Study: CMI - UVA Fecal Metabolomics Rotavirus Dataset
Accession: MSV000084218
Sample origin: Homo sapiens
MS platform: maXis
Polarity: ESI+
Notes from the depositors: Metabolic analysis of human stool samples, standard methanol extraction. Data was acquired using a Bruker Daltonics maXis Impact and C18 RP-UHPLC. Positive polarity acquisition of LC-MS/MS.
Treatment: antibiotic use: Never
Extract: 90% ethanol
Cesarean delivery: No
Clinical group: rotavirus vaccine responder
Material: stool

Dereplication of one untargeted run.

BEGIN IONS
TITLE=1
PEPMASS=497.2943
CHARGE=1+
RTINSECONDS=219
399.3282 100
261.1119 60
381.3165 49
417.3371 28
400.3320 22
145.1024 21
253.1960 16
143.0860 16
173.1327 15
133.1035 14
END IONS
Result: Composition C27H45O6S+; not identified further. Class: Steroids and steroid derivatives. Estimated probability 0.99.
Fragment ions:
143.0860 = C11H11+
145.1024 = C11H13+
173.1327 = C13H17+
253.1960 = C19H25+
261.1119 = C15H17O4+
399.3282 = C27H43O2+
417.3371 = C27H45O3+

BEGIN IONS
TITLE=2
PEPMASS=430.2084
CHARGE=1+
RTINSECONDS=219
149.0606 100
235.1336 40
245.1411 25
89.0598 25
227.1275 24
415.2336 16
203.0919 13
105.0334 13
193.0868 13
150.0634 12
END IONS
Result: Composition C20H32NO9+; not identified further. Class: Benzene and substituted derivatives. Estimated probability 0.98.
Fragment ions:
89.0598 = C4H9O2+
105.0334 = C7H5O+
149.0606 = C9H9O2+
193.0868 = C11H13O3+
203.0919 = C9H15O5+
227.1275 = C12H19O4+
235.1336 = C14H19O3+
245.1411 = C15H19NO2+•

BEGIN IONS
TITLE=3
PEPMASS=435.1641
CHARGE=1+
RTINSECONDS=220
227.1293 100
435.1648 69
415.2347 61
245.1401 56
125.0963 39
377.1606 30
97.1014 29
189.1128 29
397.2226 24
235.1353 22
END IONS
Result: C20H28NaO9+; most likely C20H28O9 as [M+Na]+. No structure assigned. Class: Benzene and substituted derivatives. This ion alone may not settle the call. Estimated probability 0.92.
Fragment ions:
97.1014 = C7H13+
125.0963 = C8H13O+
189.1128 = C9H17O4+
227.1293 = C12H19O4+
377.1606 = C20H25O7+
435.1648 = C20H28NaO9+ (precursor)

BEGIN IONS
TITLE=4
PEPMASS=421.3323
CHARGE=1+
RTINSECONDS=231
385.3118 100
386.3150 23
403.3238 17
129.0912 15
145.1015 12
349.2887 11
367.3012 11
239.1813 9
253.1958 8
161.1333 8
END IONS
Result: Composition C26H45O4+; not identified further. Class: Steroids and steroid derivatives. Estimated probability 1.00.
Fragment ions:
129.0912 = C7H13O2+
145.1015 = C11H13+
161.1333 = C12H17+
349.2887 = C26H37+
367.3012 = C26H39O+
385.3118 = C26H41O2+

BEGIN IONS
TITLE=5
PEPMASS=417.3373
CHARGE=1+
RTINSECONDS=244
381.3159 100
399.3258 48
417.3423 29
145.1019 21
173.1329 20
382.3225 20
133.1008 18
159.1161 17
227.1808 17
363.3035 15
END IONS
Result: Composition C27H45O3+; not identified further. Class: Steroids and steroid derivatives. Estimated probability 1.00.
Fragment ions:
133.1008 = C10H13+
145.1019 = C11H13+
173.1329 = C13H17+
227.1808 = C17H23+
381.3159 = C27H41O+
382.3225 = C27H42O+•
399.3258 = C27H43O2+
417.3423 = C27H45O3+ (precursor)

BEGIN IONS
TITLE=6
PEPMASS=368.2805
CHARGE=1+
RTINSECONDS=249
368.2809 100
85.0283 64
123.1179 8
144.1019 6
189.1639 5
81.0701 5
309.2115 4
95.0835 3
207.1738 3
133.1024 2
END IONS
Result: Composition C21H38NO4+; not identified further. Class: Fatty Acyls. Estimated probability 1.00.
Fragment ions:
81.0701 = C6H9+
85.0283 = C4H5O2+
123.1179 = C9H15+
144.1019 = C7H14NO2+
189.1639 = C14H21+
368.2809 = C21H38NO4+ (precursor)

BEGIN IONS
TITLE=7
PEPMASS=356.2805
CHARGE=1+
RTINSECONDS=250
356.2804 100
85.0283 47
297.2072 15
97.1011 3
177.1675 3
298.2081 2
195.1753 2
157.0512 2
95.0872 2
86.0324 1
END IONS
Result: [M+H]+ of CAR 13:1, C20H37NO4 (rule-based lipid annotation).
Fragment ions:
85.0283 = C4H5O2+
97.1011 = C7H13+
195.1753 = C13H23O+
297.2072 = C17H29O4+
356.2804 = C20H38NO4+ (precursor)

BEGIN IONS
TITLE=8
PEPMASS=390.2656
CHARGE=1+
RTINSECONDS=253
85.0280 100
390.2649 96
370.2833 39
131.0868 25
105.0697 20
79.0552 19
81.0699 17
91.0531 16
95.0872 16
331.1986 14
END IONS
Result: Composition C23H36NO4+; not identified further. Estimated probability 0.93.
Fragment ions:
79.0552 = C6H7+
81.0699 = C6H9+
85.0280 = C4H5O2+
105.0697 = C8H9+
131.0868 = C10H11+
390.2649 = C23H36NO4+ (precursor)

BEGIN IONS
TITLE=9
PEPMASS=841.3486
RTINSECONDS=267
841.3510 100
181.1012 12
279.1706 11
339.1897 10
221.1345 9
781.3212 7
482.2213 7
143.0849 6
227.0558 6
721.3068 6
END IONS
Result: Unknown.

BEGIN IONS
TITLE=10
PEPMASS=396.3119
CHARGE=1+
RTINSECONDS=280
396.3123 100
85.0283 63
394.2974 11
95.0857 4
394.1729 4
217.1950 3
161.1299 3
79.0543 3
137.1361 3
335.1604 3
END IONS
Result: Composition C23H42NO4+; not identified further. Class: Fatty Acyls. Estimated probability 0.99.
Fragment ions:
79.0543 = C6H7+
85.0283 = C4H5O2+
95.0857 = C7H11+
217.1950 = C16H25+
396.3123 = C23H42NO4+ (precursor)

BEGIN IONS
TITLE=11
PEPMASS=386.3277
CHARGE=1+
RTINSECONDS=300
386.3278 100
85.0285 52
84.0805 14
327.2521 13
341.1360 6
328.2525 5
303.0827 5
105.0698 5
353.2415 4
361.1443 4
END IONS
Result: Level 3: CAR 15:0 | C22H43NO4 | [M+H]+.
Fragment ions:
84.0805 = C5H10N+
85.0285 = C4H5O2+
105.0698 = C8H9+
386.3278 = C22H44NO4+ (precursor)

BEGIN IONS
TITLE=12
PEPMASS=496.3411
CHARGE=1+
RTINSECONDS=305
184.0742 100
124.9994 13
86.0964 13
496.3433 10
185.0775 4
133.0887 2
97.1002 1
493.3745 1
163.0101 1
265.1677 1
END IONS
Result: Composition C24H51NO7P+; not identified further. Class: Glycerophospholipids. Estimated probability 1.00.
Fragment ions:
86.0964 = C5H12N+
124.9994 = C2H6O4P+
184.0742 = C5H15NO4P+
496.3433 = C24H51NO7P+ (precursor)

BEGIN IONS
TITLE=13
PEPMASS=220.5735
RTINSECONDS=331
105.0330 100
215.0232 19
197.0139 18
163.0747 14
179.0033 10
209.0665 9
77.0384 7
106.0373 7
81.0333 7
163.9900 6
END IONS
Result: No annotation.

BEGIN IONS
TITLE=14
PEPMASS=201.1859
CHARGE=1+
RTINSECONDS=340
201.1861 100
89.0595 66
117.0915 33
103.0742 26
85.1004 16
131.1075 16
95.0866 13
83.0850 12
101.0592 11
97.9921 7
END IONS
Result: Composition C12H25O2+; not identified further. Estimated probability 0.98.
Fragment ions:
83.0850 = C6H11+
85.1004 = C6H13+
95.0866 = C7H11+
101.0592 = C5H9O2+
117.0915 = C6H13O2+
131.1075 = C7H15O2+
201.1861 = C12H25O2+ (precursor)
Possible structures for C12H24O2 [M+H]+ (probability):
0.26 Dodecanoic acid, CCCCCCCCCCCC(=O)O
0.08 Methyl undecanoate, CCCCCCCCCCC(=O)OC
0.08 Decyl acetate, CCCCCCCCCCOC(C)=O
0.58 other

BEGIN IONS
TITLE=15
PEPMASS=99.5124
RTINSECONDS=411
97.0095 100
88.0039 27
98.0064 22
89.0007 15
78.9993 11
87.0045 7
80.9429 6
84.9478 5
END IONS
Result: Unassigned.

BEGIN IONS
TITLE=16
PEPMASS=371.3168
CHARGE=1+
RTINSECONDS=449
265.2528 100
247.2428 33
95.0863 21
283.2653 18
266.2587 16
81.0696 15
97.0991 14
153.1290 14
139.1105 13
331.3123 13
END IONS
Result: C22H43O4+; most likely C22H42O4 as [M+H]+. No structure assigned. Class: Fatty Acyls. Estimated probability 0.95.
Fragment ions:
81.0696 = C6H9+
95.0863 = C7H11+
265.2528 = C18H33O+
Possible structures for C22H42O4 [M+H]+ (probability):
0.08 12-butanoyloxyoctadecanoic acid, CCCCCCC(CCCCCCCCCCC(=O)O)OC(=O)CCC
0.06 9-butanoyloxyoctadecanoic acid, CCCCCCCCCC(CCCCCCCC(=O)O)OC(=O)CCC
0.86 other
